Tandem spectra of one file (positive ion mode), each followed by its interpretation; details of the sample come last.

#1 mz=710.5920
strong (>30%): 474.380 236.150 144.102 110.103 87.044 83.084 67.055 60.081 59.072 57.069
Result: DGTS 32:1, C42H79NO7, [M+H]+; DGTS or DGTA betaine lipid by its class-specific fragments. Observed at 10.8 min.
Assigned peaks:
  57.069 C4H9+
  67.055 C5H7+
  83.084 C6H11+
  87.044 C4H7O2+
  144.102 C7H14NO2+
  236.150 C10H22NO5+
  474.380 C26H52NO6+

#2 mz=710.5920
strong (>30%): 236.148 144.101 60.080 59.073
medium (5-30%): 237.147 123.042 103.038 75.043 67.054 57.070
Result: Fragments are those of a DGTS or DGTA betaine lipid. Mass fits DGTS 32:1, C42H79NO7, as [M+H]+. Observed at 10.9 min.
Assigned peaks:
  57.070 C4H9+
  67.054 C5H7+
  75.043 C3H7O2+
  144.101 C7H14NO2+
  236.148 C10H22NO5+

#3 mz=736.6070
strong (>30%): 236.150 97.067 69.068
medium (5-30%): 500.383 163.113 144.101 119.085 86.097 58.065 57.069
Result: Lipid: DGTS 34:2 (C44H81NO7, [M+H]+). Observed at 10.9 min.
Assigned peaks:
  57.069 C4H9+
  58.065 C3H8N+
  119.085 C9H11+
  236.150 C10H22NO5+

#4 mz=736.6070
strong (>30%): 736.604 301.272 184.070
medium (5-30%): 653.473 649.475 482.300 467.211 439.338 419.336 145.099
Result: Unassigned. Observed at 11.0 min.

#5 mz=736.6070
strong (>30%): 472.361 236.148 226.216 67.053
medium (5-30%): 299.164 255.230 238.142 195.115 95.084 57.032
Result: Lipid: DGTS 34:2 (C44H81NO7, [M+H]+). Only the total of carbons and double bonds is known. Observed at 11.0 min.
Assigned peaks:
  226.216 C14H28NO+
  238.142 C13H20NO3+
  299.164 C19H23O3+
  472.361 C26H50NO6+

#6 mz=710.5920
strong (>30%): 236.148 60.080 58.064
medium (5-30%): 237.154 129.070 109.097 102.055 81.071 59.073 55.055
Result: Lipid: DGTS 32:1 (C42H79NO7, [M+H]+). Observed at 11.1 min.
Assigned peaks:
  55.055 C4H7+
  102.055 C4H8NO2+
  129.070 C10H9+
  236.148 C10H22NO5+

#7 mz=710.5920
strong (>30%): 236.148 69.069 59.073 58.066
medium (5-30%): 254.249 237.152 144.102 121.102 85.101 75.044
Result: Level 3: DGTS 32:1 | C42H79NO7 | [M+H]+. Only the total of carbons and double bonds is known. Observed at 11.2 min.
Assigned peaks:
  58.066 C3H8N+
  69.069 C5H9+
  75.044 C3H7O2+
  85.101 C6H13+
  121.102 C9H13+
  144.102 C7H14NO2+
  254.249 C16H32NO+

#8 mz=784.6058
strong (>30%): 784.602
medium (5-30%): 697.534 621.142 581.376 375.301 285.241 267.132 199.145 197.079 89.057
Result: Unassigned. Observed at 11.2 min.

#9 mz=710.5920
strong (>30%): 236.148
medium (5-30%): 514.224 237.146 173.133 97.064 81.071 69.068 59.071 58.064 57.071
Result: Lipid: DGTS 32:1 (C42H79NO7, [M+H]+). Observed at 11.3 min.
Assigned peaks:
  57.071 C4H9+
  58.064 C3H8N+
  81.071 C6H9+
  97.064 C6H9O+
  173.133 C13H17+
  236.148 C10H22NO5+

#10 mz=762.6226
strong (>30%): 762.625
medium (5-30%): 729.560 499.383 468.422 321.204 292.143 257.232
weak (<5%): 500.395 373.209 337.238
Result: Unknown. Observed at 11.3 min.

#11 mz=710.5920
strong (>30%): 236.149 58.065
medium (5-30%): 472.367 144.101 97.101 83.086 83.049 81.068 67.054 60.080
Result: DGTS 32:1, C42H79NO7, [M+H]+; DGTS or DGTA betaine lipid by its class-specific fragments. Observed at 11.3 min.
Assigned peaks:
  58.065 C3H8N+
  67.054 C5H7+
  83.049 C5H7O+
  83.086 C6H11+
  97.101 C7H13+
  144.101 C7H14NO2+
  236.149 C10H22NO5+

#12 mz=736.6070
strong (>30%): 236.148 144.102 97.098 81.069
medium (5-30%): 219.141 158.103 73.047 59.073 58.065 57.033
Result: DGTS 34:2, C44H81NO7, [M+H]+; DGTS or DGTA betaine lipid by its class-specific fragments. Observed at 11.3 min.
Assigned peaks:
  57.033 C3H5O+
  58.065 C3H8N+
  81.069 C6H9+
  144.102 C7H14NO2+
  236.148 C10H22NO5+

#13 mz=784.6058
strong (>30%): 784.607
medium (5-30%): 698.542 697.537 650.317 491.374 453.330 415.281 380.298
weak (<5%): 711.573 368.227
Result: No confident match or formula. Observed at 11.3 min.

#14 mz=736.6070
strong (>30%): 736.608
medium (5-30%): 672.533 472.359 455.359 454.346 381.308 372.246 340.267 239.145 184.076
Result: Not annotated. Observed at 11.4 min.

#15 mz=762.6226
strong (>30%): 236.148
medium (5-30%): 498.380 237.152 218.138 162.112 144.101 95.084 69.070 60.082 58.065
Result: Lipid: DGTS 36:3 (C46H83NO7, [M+H]+). Observed at 11.4 min.
Assigned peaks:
  58.065 C3H8N+
  69.070 C5H9+
  162.112 C7H16NO3+
  218.138 C10H20NO4+
  236.148 C10H22NO5+
  498.380 C28H52NO6+

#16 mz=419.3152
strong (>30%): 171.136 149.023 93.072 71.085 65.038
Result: Composition C26H43O4+; not identified further. Likely class: Benzene and substituted derivatives. Observed at 11.4 min.
Assigned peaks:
  65.038 C5H5+
  71.085 C5H11+
  149.023 C8H5O3+
Structure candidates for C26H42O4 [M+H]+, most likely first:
  Octyl decyl phthalate, CCCCCCCCCCOC(=O)c1ccccc1C(=O)OCCCCCCCC 8%
  Diisononyl phthalate, CC(C)CCCCCCOC(=O)c1ccccc1C(=O)OCCCCCCC(C)C 6%
  CC(C)CCCCCCCCOC(=O)c1ccccc1C(=O)OCCCCC(C)C 4%
  other 82%

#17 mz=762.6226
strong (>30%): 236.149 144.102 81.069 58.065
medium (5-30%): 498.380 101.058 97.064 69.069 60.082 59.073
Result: DGTS or DGTA betaine lipid; DGTS 36:3; C46H83NO7; [M+H]+. Observed at 11.5 min.
Assigned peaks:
  58.065 C3H8N+
  69.069 C5H9+
  81.069 C6H9+
  144.102 C7H14NO2+
  236.149 C10H22NO5+
  498.380 C28H52NO6+

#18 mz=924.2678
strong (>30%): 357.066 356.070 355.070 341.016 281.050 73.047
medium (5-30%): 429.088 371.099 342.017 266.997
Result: Unknown. Observed at 11.5 min.

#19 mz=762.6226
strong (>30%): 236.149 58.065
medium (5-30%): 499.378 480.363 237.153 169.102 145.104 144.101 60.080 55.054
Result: Lipid: DGTS 36:3 (C46H83NO7, [M+H]+). Observed at 11.5 min.
Assigned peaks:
  55.054 C4H7+
  58.065 C3H8N+
  144.101 C7H14NO2+
  236.149 C10H22NO5+

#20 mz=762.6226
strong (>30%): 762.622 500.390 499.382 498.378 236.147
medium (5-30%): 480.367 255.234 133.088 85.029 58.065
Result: DGTS or DGTA betaine lipid; DGTS 36:3; C46H83NO7; [M+H]+. Observed at 11.5 min.
Assigned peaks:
  58.065 C3H8N+
  85.029 C4H5O2+
  480.367 C28H50NO5+
  498.378 C28H52NO6+
  762.622 precursor

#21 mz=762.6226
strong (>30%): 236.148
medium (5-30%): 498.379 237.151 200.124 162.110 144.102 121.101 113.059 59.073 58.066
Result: DGTS or DGTA betaine lipid; DGTS 36:3; C46H83NO7; [M+H]+. Sum composition; the individual chains are not resolved. Observed at 11.6 min.
Assigned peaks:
  58.066 C3H8N+
  121.101 C9H13+
  144.102 C7H14NO2+
  236.148 C10H22NO5+
  498.379 C28H52NO6+

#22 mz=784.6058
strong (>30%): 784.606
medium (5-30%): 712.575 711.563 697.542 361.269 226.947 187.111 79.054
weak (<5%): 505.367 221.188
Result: No confident match or formula. Observed at 11.6 min.

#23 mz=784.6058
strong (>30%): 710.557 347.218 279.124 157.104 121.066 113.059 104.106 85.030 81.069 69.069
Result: No confident match or formula. Observed at 11.6 min.

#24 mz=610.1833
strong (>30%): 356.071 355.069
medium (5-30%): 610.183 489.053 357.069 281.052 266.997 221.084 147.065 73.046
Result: Unknown. Observed at 11.6 min.

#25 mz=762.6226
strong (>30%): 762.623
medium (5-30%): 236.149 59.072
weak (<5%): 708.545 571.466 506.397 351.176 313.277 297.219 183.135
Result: DGTS or DGTA betaine lipid; DGTS 36:3; C46H83NO7; [M+H]+. Observed at 11.6 min.
Assigned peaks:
  236.149 C10H22NO5+
  313.277 C22H35N+•
  506.397 C31H54O5+•
  762.623 precursor

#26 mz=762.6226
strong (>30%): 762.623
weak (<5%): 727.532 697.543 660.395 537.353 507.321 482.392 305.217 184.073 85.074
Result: Unassigned. Observed at 11.7 min.

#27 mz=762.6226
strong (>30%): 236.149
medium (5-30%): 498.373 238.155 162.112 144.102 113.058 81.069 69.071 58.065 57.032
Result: DGTS 36:3, C46H83NO7, [M+H]+; DGTS or DGTA betaine lipid by its class-specific fragments. Observed at 11.7 min.
Assigned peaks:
  58.065 C3H8N+
  81.069 C6H9+
  144.102 C7H14NO2+
  162.112 C7H16NO3+
  236.149 C10H22NO5+
  238.155 C14H22O3+•

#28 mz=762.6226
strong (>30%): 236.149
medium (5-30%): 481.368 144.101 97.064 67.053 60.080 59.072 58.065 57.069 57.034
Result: Fragments are those of a DGTS or DGTA betaine lipid. Mass fits DGTS 36:3, C46H83NO7, as [M+H]+. Observed at 11.7 min.
Assigned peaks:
  57.034 C3H5O+
  57.069 C4H9+
  58.065 C3H8N+
  67.053 C5H7+
  97.064 C6H9O+
  144.101 C7H14NO2+
  236.149 C10H22NO5+

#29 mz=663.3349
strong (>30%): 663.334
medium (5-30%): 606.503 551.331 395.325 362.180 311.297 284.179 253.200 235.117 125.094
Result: Unassigned. Observed at 11.7 min.

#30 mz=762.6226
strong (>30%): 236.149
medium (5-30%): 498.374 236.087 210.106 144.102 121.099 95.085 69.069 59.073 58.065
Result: DGTS or DGTA betaine lipid; DGTS 36:3; C46H83NO7; [M+H]+. Observed at 11.7 min.
Assigned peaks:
  58.065 C3H8N+
  95.085 C7H11+
  144.102 C7H14NO2+
  236.149 C10H22NO5+

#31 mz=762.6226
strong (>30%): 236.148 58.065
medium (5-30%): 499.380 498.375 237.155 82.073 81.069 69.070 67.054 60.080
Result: Lipid: DGTS 36:3 (C46H83NO7, [M+H]+). Observed at 11.8 min.
Assigned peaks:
  58.065 C3H8N+
  67.054 C5H7+
  69.070 C5H9+
  81.069 C6H9+
  236.148 C10H22NO5+

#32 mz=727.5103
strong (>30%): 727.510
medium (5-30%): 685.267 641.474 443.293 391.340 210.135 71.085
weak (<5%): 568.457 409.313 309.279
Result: Unassigned. Observed at 11.8 min.

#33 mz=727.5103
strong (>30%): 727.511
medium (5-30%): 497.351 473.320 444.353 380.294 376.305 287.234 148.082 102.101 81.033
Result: No confident match or formula. Observed at 11.8 min.

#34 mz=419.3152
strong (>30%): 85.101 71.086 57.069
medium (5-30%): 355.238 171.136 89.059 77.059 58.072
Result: Ion C26H43O4+, likely [M+H]+ of C26H42O4; structure open. Observed at 11.8 min.
Assigned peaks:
  57.069 C4H9+
  71.086 C5H11+
  77.059 C3H9O2+
  85.101 C6H13+
Structure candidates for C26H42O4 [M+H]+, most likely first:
  Diisononyl phthalate, CC(C)CCCCCCOC(=O)c1ccccc1C(=O)OCCCCCCC(C)C 45%
  Bis(3,5,5-trimethylhexyl) phthalate, CC(CCOC(=O)c1ccccc1C(=O)OCCC(C)CC(C)(C)C)CC(C)(C)C 6%
  other 49%

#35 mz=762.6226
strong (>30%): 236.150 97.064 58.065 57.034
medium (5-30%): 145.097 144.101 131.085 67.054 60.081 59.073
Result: DGTS 36:3, C46H83NO7, [M+H]+; DGTS or DGTA betaine lipid by its class-specific fragments. Observed at 11.9 min.
Assigned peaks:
  57.034 C3H5O+
  58.065 C3H8N+
  67.054 C5H7+
  97.064 C6H9O+
  131.085 C10H11+
  144.101 C7H14NO2+
  236.150 C10H22NO5+

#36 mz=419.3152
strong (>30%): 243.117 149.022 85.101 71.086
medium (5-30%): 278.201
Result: Ion C26H43O4+, likely [M+H]+ of C26H42O4; structure open. Likely class: Benzene and substituted derivatives. Observed at 11.9 min.
Assigned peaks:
  71.086 C5H11+
  85.101 C6H13+
Structure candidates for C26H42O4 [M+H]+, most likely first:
  Maxacalcitol, C=C1C(=CC=C2CCCC3(C)C2CCC3C(C)OCCC(C)(C)O)CC(O)CC1O 32%
  Diisononyl phthalate, CC(C)CCCCCCOC(=O)c1ccccc1C(=O)OCCCCCCC(C)C 6%
  Bis(3,5,5-trimethylhexyl) phthalate, CC(CCOC(=O)c1ccccc1C(=O)OCCC(C)CC(C)(C)C)CC(C)(C)C 3%
  other 59%

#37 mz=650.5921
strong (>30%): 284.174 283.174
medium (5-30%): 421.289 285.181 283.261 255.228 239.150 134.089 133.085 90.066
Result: No confident match or formula. Observed at 12.0 min.

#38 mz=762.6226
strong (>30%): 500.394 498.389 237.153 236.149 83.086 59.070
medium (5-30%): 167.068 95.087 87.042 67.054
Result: [M+H]+ of DGTS 36:3, C46H83NO7 (rule-based lipid annotation). Observed at 12.0 min.
Assigned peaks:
  67.054 C5H7+
  83.086 C6H11+
  236.149 C10H22NO5+
  500.394 C28H54NO6+

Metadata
Species: Tunicata
Acquired on: 6545 Q-TOF LC/MS
Preparation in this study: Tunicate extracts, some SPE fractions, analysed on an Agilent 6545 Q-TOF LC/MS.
Material: tunicate
Method: Agilent 6545 Q-TOF LC/MS
Study: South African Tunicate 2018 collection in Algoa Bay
